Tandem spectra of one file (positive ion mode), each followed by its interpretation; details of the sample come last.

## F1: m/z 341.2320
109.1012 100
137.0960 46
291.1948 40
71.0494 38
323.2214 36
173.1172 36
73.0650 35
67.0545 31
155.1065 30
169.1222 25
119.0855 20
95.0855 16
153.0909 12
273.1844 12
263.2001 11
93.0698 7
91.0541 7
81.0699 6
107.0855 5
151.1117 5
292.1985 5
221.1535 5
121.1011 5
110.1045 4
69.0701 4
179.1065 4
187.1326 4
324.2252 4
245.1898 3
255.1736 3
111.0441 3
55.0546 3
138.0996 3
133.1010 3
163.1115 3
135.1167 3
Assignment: Ion formula C19H33O5+; adduct and structure open. Retention time: 3.4 min.
Peak formulas, by exact mass: 67.0545 C5H7+; 69.0701 C5H9+; 71.0494 C4H7O+; 73.0650 C4H9O+; 81.0699 C6H9+; 91.0541 C7H7+; 93.0698 C7H9+; 95.0855 C7H11+; 107.0855 C8H11+; 109.1012 C8H13+; 119.0855 C9H11+; 121.1011 C9H13+; 137.0960 C9H13O+; 151.1117 C10H15O+; 153.0909 C9H13O2+; 155.1065 C9H15O2+; 169.1222 C10H17O2+; 173.1172 C9H17O3+; 179.1065 C11H15O2+; 187.1326 C10H19O3+; 221.1535 C14H21O2+; 263.2001 C17H27O2+; 273.1844 C18H25O2+; 291.1948 C18H27O3+; 323.2214 C19H31O4+

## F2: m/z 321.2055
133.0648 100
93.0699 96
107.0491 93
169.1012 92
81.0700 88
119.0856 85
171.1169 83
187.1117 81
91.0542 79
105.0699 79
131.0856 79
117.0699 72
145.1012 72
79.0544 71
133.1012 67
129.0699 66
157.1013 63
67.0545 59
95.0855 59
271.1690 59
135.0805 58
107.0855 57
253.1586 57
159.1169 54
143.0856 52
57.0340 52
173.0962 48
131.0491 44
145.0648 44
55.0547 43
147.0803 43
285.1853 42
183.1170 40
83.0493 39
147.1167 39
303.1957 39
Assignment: Ion C19H29O4+, likely [M+H]+ of C19H28O4; structure open. Retention time: 3.3 min.
Peak formulas, by exact mass: 55.0547 C4H7+; 57.0340 C3H5O+; 67.0545 C5H7+; 79.0544 C6H7+; 81.0700 C6H9+; 83.0493 C5H7O+; 91.0542 C7H7+; 93.0699 C7H9+; 95.0855 C7H11+; 105.0699 C8H9+; 107.0491 C7H7O+; 107.0855 C8H11+; 117.0699 C9H9+; 119.0856 C9H11+; 129.0699 C10H9+; 131.0491 C9H7O+; 133.0648 C9H9O+; 133.1012 C10H13+; 135.0805 C9H11O+; 143.0856 C11H11+; 145.0648 C10H9O+; 147.0803 C10H11O+; 147.1167 C11H15+; 157.1013 C12H13+; 159.1169 C12H15+; 169.1012 C13H13+; 171.1169 C13H15+; 173.0962 C12H13O+; 187.1117 C13H15O+; 253.1586 C18H21O+; 271.1690 C18H23O2+; 285.1853 C19H25O2+; 303.1957 C19H27O3+

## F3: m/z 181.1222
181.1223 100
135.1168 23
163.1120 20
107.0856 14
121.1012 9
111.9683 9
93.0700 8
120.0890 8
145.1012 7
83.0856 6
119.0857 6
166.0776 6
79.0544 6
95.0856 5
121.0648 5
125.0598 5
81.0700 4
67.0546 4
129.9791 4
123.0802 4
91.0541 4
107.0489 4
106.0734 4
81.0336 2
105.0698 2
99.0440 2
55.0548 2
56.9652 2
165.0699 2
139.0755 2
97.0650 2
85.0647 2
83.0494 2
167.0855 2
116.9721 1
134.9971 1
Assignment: [M+H]+ of C11H16O2. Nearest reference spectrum Dihydroactinidiolide, CC1(C)CCCC2(C)OC(=O)C=C12; the fit is partial, so an isomer is as likely. Retention time: 3.2 min.
Peak formulas, by exact mass: 55.0548 C4H7+; 67.0546 C5H7+; 79.0544 C6H7+; 81.0700 C6H9+; 83.0856 C6H11+; 91.0541 C7H7+; 93.0700 C7H9+; 95.0856 C7H11+; 97.0650 C6H9O+; 105.0698 C8H9+; 107.0489 C7H7O+; 107.0856 C8H11+; 119.0857 C9H11+; 121.0648 C8H9O+; 121.1012 C9H13+; 123.0802 C8H11O+; 125.0598 C7H9O2+; 135.1168 C10H15+; 139.0755 C8H11O2+; 163.1120 C11H15O+; 181.1223 C11H17O2+ (precursor)

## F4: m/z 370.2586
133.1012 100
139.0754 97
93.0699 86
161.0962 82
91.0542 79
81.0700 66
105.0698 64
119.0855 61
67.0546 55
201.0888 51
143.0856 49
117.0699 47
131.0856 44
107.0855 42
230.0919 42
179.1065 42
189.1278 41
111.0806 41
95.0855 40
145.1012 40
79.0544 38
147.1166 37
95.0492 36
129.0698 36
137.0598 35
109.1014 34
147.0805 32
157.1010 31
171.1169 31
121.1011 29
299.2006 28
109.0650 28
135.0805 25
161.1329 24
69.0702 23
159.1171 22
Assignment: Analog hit: 7-hydroxy-1,4a-dimethyl-9-oxo-7-propan-2-yl-2,3,4,4b,5,6,10,10a-octahydrophenanthrene-1-carboxylic acid | CC(C)C1(O)C=C2C(=O)CC3C(C)(C(=O)O)CCCC3(C)C2CC1 | [M+NH4]+ | delta +18.0106 | +H2O. Ion formula C20H36NO5+. The link is tentative. Retention time: 3.2 min.
Peak formulas, by exact mass: 67.0546 C5H7+; 69.0702 C5H9+; 79.0544 C6H7+; 81.0700 C6H9+; 91.0542 C7H7+; 93.0699 C7H9+; 95.0492 C6H7O+; 95.0855 C7H11+; 105.0698 C8H9+; 107.0855 C8H11+; 109.0650 C7H9O+; 109.1014 C8H13+; 111.0806 C7H11O+; 117.0699 C9H9+; 119.0855 C9H11+; 121.1011 C9H13+; 129.0698 C10H9+; 133.1012 C10H13+; 135.0805 C9H11O+; 139.0754 C8H11O2+; 143.0856 C11H11+; 147.0805 C10H11O+; 147.1166 C11H15+; 157.1010 C12H13+; 159.1171 C12H15+; 161.0962 C11H13O+; 171.1169 C13H15+; 189.1278 C13H17O+

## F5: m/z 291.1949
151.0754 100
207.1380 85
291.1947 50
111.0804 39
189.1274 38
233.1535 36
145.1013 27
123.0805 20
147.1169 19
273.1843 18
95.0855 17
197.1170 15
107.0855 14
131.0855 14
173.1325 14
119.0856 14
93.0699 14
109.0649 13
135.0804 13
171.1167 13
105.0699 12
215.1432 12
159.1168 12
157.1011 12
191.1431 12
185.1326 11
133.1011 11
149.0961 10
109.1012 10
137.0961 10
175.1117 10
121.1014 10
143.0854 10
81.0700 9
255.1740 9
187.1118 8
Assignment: Ion formula C18H27O3+; adduct and structure open. Retention time: 3.3 min.
Peak formulas, by exact mass: 81.0700 C6H9+; 93.0699 C7H9+; 95.0855 C7H11+; 105.0699 C8H9+; 107.0855 C8H11+; 109.0649 C7H9O+; 109.1012 C8H13+; 111.0804 C7H11O+; 119.0856 C9H11+; 121.1014 C9H13+; 123.0805 C8H11O+; 133.1011 C10H13+; 135.0804 C9H11O+; 137.0961 C9H13O+; 143.0854 C11H11+; 147.1169 C11H15+; 149.0961 C10H13O+; 151.0754 C9H11O2+; 157.1011 C12H13+; 159.1168 C12H15+; 171.1167 C13H15+; 173.1325 C13H17+; 175.1117 C12H15O+; 185.1326 C14H17+; 187.1118 C13H15O+; 189.1274 C13H17O+; 191.1431 C13H19O+; 197.1170 C11H17O3+; 207.1380 C13H19O2+; 215.1432 C15H19O+; 233.1535 C15H21O2+; 255.1740 C18H23O+; 273.1843 C18H25O2+; 291.1947 C18H27O3+ (precursor)

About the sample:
Source given for the study: environmental samples
Acquired on: Q Exactive
Preparation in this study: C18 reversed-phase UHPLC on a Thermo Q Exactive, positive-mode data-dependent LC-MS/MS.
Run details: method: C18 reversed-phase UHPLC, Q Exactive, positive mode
Data set: EMP 500 Metabolomics
